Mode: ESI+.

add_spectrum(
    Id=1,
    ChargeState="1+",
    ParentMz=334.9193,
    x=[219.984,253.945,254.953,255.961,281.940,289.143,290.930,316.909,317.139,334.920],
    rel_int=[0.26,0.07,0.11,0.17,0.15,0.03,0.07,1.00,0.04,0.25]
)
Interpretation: Ion C13H7Cl4O2+, likely [M+H]+ of C13H6Cl4O2; structure open. Likely class: Benzene and substituted derivatives. Estimated probability 0.98. Retention time: 0.4 min.
Assigned peaks: 334.920 = C13H7Cl4O2+ (precursor) | 316.909 = C13H5Cl4O+ | 290.930 = C12H7Cl4+ | 281.940 = C13H5Cl3O+• | 255.961 = C12H7Cl3+• | 254.953 = C12H6Cl3+ | 219.984 = C12H6Cl2+•

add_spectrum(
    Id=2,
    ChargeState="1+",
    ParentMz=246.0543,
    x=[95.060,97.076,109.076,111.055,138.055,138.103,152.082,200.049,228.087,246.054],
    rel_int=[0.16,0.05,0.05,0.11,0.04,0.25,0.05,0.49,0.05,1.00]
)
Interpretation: Best ion formula, uncertain: C8H12N3O4S+. Estimated probability 0.89. Retention time: 1.4 min.
Assigned peaks: 246.054 = C8H12N3O4S+ (precursor) | 200.049 = C7H10N3O2S+ | 152.082 = C7H10N3O+ | 138.103 = C7H12N3+ | 138.055 = C7H8NO2+ | 111.055 = C5H7N2O+ | 109.076 = C6H9N2+ | 97.076 = C5H9N2+ | 95.060 = C5H7N2+

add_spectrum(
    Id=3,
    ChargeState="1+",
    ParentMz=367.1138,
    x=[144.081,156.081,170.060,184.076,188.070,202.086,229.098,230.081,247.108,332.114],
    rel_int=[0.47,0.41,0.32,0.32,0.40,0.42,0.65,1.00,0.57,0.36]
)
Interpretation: Formula C16H18N2O8 ([M+H]+), rings plus double bonds: 9. No structure assigned. Retention time: 1.5 min.
Assigned peaks: 247.108 = C13H15N2O3+ | 230.081 = C13H12NO3+ | 229.098 = C13H13N2O2+ | 202.086 = C12H12NO2+ | 188.070 = C11H10NO2+ | 184.076 = C12H10NO+ | 170.060 = C11H8NO+ | 156.081 = C11H10N+ | 144.081 = C10H10N+

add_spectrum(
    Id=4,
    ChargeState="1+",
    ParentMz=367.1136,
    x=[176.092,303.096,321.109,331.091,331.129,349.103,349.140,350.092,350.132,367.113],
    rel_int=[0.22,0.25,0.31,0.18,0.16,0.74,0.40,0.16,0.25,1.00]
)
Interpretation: Ion formula C16H19N2O8+; adduct and structure open. Estimated probability 0.94. Retention time: 1.1 min.
Assigned peaks: 367.113 = C16H19N2O8+ (precursor) | 349.103 = C16H17N2O7+ | 321.109 = C15H17N2O6+ | 303.096 = C12H17NO8+• | 176.092 = C7H14NO4+

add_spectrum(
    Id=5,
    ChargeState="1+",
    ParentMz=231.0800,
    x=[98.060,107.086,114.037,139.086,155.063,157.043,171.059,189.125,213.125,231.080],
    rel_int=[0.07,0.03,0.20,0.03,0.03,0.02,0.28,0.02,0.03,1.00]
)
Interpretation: Ion C9H15N2O3S+; neutral C9H14N2O3S, RDBE 4; structure open. Retention time: 1.2 min.
Assigned peaks: 231.080 = C9H15N2O3S+ (precursor) | 171.059 = C7H11N2OS+ | 157.043 = C6H9N2OS+ | 139.086 = C7H11N2O+ | 114.037 = C5H8NS+ | 107.086 = C8H11+ | 98.060 = C5H8NO+

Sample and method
Source given for the study: environmental samples
MS platform: Q Exactive
Study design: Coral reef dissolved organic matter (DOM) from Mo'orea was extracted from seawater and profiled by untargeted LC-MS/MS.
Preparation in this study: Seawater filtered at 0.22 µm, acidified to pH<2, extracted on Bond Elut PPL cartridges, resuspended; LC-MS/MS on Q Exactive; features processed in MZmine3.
Material: seawater DOM (PPL extract)
Setting: coral reef, Mo'orea
Method: Q Exactive LC-MS/MS, PPL extract
Data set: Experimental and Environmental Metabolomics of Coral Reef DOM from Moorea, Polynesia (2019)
